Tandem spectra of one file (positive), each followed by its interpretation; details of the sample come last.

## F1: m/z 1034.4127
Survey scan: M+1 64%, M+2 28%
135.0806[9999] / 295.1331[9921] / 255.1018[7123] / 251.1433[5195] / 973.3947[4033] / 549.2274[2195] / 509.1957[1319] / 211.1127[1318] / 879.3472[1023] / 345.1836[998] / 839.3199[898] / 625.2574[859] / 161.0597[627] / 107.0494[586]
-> Unassigned. tR 414 s.

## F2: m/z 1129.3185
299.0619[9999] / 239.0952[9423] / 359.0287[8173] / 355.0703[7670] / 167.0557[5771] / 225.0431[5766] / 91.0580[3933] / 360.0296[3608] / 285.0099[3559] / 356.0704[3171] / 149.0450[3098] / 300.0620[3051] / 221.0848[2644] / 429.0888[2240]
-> No annotation. tR 414 s.

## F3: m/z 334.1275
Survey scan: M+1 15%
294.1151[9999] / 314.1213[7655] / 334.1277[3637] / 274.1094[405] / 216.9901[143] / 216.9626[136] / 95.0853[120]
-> Not annotated. tR 421 s.

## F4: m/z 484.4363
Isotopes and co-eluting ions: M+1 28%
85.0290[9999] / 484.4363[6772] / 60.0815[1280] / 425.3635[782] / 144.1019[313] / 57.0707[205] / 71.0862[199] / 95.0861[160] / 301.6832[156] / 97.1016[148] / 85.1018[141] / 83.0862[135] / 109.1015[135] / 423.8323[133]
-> Fragment formulas: 425.3635 C26H49O4+, 85.0290 C4H5O2+, 60.0815 C3H10N+. acylcarnitine; CAR 22:0; C29H57NO4; [M+H]+. The spectrum gives chain length, not branching or attachment site. tR 421 s.

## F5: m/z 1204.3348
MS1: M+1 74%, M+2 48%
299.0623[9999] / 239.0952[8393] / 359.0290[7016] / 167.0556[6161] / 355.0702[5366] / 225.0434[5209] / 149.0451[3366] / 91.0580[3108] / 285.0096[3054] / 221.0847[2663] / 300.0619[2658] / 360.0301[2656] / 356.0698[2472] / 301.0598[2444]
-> Unassigned. tR 422 s.

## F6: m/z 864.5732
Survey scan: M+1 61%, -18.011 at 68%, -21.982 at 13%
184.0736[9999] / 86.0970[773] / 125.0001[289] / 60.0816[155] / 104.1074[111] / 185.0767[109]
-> No annotation. tR 423 s.

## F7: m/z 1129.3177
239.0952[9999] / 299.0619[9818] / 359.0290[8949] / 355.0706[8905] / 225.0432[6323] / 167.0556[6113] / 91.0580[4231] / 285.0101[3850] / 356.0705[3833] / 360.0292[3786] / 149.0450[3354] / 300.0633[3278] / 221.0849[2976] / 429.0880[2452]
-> No confident match or formula. tR 427 s.

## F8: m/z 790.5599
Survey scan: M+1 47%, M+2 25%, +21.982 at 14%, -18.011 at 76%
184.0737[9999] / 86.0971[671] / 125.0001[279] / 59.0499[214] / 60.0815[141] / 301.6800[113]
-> Fragment formulas: 184.0737 C5H15NO4P+, 86.0971 C5H12N+. C42H81NO10P+; most likely C42H80NO10P as [M+H]+. No structure assigned. Likely class: Glycerophospholipids. tR 428 s.

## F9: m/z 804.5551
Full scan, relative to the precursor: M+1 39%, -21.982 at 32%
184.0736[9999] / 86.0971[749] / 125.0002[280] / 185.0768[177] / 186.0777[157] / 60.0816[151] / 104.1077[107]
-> Fragments: 184.0736 C5H15NO4P+, 86.0971 C5H12N+. PC 38:7, C46H78NO8P, [M+H]+; phosphatidylcholine by its class-specific fragments. tR 428 s.

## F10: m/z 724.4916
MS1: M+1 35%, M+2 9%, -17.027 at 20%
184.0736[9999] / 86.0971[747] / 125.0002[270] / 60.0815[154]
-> Fragments: 184.0736 C5H15NO4P+, 86.0971 C5H12N+. C40H71NO8P+; most likely C40H70NO8P as [M+H]+. No structure assigned. Likely class: Glycerophospholipids. tR 428 s.

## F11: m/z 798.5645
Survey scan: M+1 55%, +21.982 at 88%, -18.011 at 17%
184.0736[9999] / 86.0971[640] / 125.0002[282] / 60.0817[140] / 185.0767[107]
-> Peaks explained: 184.0736 C5H15NO4P+, 86.0971 C5H12N+. Lipid PC 36:4;O (C44H80NO9P, [M+H]+); chains and positions are not fixed. tR 429 s.

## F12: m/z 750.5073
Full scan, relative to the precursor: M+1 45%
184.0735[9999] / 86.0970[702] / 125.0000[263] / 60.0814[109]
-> Fragment formulas: 184.0735 C5H15NO4P+, 86.0970 C5H12N+. C42H73NO8P+; most likely C42H72NO8P as [M+H]+. No structure assigned. Likely class: Glycerophospholipids. tR 431 s.

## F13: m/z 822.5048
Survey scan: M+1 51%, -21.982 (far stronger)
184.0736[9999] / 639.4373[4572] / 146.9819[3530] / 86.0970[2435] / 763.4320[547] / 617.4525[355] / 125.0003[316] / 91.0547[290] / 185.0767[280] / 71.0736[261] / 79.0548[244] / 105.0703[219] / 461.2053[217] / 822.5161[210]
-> Peaks explained: 146.9819 C2H5NaO4P+, 86.0970 C5H12N+. Ion formula C46H74NNaO8P+; adduct and structure open. Likely class: Glycerophospholipids. tR 431 s.

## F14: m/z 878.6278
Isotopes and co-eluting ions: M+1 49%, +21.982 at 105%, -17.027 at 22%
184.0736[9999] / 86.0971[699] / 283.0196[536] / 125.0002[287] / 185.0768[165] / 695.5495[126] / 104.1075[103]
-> Peaks explained: 184.0736 C5H15NO4P+, 86.0971 C5H12N+. Lipid PC 42:6;O (C50H88NO9P, [M+H]+); chains and positions are not fixed. tR 433 s.

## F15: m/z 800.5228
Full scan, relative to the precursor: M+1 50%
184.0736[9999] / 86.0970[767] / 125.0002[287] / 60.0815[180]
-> Fragments: 184.0736 C5H15NO4P+, 86.0970 C5H12N+. C46H75NO8P+; most likely C46H74NO8P as [M+H]+. No structure assigned. Likely class: Glycerophospholipids. tR 439 s.

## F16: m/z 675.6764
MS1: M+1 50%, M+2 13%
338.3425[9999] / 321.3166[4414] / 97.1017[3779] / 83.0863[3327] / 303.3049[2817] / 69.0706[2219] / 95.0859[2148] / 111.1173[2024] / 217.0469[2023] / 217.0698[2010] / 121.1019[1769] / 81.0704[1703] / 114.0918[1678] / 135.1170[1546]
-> Peaks explained: 338.3425 C22H44NO+, 321.3166 C22H41O+, 97.1017 C7H13+, 83.0863 C6H11+. Ion formula C44H87N2O2+; adduct and structure open. Likely class: Fatty Acyls. tR 440 s.

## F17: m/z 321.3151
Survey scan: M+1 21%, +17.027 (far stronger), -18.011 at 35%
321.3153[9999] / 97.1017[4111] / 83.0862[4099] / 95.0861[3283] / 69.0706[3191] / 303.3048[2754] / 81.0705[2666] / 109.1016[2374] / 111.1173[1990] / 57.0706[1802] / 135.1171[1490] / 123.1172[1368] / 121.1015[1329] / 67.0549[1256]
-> Assigned ions: 97.1017 C7H13+, 95.0861 C7H11+, 83.0862 C6H11+. Ion formula C22H41O+; adduct and structure open. Likely class: Fatty Acyls. May be an in-source fragment. tR 440 s.

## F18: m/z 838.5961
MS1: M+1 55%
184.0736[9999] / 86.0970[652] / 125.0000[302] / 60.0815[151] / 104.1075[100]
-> Not annotated. tR 440 s.

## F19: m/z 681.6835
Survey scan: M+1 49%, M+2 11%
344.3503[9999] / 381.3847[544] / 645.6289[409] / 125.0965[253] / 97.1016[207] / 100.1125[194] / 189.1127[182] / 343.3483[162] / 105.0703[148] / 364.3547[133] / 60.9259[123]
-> Unassigned. tR 442 s.

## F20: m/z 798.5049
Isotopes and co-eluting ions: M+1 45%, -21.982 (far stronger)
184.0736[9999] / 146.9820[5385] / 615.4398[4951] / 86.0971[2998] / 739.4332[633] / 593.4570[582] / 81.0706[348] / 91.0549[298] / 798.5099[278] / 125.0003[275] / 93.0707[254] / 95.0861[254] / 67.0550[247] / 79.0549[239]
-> Ion formula C44H74NNaO8P+; adduct and structure open. Likely class: Glycerophospholipids. tR 442 s.

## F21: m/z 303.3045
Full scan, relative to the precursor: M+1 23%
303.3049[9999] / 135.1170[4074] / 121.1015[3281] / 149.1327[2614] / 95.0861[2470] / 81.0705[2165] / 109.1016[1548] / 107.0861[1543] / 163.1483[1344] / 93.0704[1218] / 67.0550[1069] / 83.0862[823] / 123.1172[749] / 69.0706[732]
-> Fragment formulas: 149.1327 C11H17+, 135.1170 C10H15+, 121.1015 C9H13+, 95.0861 C7H11+. Ion formula C22H39+; adduct and structure open. tR 443 s.

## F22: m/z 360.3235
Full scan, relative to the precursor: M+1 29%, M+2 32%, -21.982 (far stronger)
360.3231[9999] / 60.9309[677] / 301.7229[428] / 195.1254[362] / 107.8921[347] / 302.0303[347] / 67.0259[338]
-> Unknown. tR 443 s.

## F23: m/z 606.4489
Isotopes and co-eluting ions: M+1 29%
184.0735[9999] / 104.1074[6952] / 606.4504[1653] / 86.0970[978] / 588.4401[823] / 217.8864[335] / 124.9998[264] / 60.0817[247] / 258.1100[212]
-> Main product ions: 184.0735 C5H15NO4P+, 104.1074 C5H14NO+, 86.0970 C5H12N+. lysophosphatidylcholine; LPC 24:1; C32H64NO7P; [M+H]+. tR 444 s.

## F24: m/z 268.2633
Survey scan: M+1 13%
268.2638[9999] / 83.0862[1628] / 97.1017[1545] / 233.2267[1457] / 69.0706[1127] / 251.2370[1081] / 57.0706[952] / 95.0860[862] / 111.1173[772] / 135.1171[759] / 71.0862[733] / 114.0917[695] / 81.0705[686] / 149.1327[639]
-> Fragments: 97.1017 C7H13+, 83.0862 C6H11+. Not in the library, but it fragments like FA 18:1 amide offset by -14.0157 = -CH2. Likely C17H33NO, observed as [M+H]+. Probably one CH2 fewer (demethylated form or lower homolog); the site is not known. tR 444 s.

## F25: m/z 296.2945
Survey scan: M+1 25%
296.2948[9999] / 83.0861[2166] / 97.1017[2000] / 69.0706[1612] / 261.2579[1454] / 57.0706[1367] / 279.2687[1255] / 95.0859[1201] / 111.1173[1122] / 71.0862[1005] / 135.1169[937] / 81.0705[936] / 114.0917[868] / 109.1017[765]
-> Main product ions: 279.2687 C19H35O+, 261.2579 C19H33+, 97.1017 C7H13+, 83.0861 C6H11+, 69.0706 C5H9+, 57.0706 C4H9+. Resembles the [M+H]+ spectrum of FA 18:1 amide (m/z 282.2791); the precursor differs by +CH2. Ion C19H38NO+, neutral C19H37NO. Suggests one more CH2 (methylated form or homolog). tR 446 s.

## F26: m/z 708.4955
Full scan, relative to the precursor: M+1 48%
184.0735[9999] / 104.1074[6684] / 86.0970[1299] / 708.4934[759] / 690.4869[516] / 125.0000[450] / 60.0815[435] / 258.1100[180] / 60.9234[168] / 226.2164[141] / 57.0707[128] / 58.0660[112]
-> Peaks explained: 690.4869 C40H69NO6P+, 184.0735 C5H15NO4P+, 125.0000 C2H6O4P+, 104.1074 C5H14NO+, 86.0970 C5H12N+, 60.0815 C3H10N+. [M+H]+ of PC O-32:6, C40H70NO7P (rule-based lipid annotation). tR 446 s.

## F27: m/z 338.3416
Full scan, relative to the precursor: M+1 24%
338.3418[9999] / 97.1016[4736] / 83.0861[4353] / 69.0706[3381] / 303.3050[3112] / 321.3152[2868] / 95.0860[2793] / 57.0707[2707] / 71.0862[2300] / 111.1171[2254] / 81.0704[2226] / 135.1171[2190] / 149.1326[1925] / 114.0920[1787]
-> Main product ions: 97.1016 C7H13+, 83.0861 C6H11+. FA 22:1 amide, C22H43NO, [M+H]+ (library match). Class: fatty acid amide. tR 450 s.

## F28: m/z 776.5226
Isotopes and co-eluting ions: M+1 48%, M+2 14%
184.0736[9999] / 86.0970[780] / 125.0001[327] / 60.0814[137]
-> Fragments: 184.0736 C5H15NO4P+, 86.0970 C5H12N+. C44H75NO8P+; most likely C44H74NO8P as [M+H]+. No structure assigned. Likely class: Glycerophospholipids. tR 451 s.

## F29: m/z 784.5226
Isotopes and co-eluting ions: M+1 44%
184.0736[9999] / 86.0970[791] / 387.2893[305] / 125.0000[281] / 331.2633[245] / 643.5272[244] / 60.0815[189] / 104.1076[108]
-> Unknown. tR 452 s.

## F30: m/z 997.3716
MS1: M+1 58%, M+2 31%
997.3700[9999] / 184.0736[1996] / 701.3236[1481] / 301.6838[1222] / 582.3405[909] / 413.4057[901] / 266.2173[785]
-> Unknown. tR 452 s.

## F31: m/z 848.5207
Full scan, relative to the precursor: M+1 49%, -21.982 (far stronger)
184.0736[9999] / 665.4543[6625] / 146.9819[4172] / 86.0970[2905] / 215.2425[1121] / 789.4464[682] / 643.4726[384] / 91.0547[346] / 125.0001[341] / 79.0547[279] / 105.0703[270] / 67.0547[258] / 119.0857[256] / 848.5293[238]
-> Fragments: 146.9819 C2H5NaO4P+, 86.0970 C5H12N+. Ion formula C48H76NNaO8P+; adduct and structure open. Likely class: Glycerophospholipids. tR 454 s.

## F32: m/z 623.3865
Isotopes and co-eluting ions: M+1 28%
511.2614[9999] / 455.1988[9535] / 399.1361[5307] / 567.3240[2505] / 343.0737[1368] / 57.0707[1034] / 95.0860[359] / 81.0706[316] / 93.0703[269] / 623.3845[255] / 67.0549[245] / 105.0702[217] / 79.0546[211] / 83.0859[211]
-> Peaks explained: 567.3240 C39H42F3+, 511.2614 C35H34F3+, 455.1988 C31H26F3+, 399.1361 C27H18F3+. Ion C43H50F3+; neutral C43H49F3, RDBE 18; structure open. tR 456 s.

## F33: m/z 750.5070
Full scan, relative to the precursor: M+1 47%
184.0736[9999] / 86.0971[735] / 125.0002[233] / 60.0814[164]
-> Peaks explained: 184.0736 C5H15NO4P+, 86.0971 C5H12N+. C42H73NO8P+; most likely C42H72NO8P as [M+H]+. No structure assigned. Likely class: Glycerophospholipids. tR 458 s.

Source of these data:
Organism or sample type: Danio rerio
Mass spectrometer: Thermo Q Exactive HF-X Orbitrap
Study design: Lipidomics of skeletal muscle from zebrafish lacking Tango2, a gene mutated in human episodic rhabdomyolysis, compared with wild-type siblings. The study asks how Tango2 deficiency alters glycerolipid composition at the basal state.
Time: 4 weeks
Genotype: wild type
Method: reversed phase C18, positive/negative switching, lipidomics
Material: muscle
This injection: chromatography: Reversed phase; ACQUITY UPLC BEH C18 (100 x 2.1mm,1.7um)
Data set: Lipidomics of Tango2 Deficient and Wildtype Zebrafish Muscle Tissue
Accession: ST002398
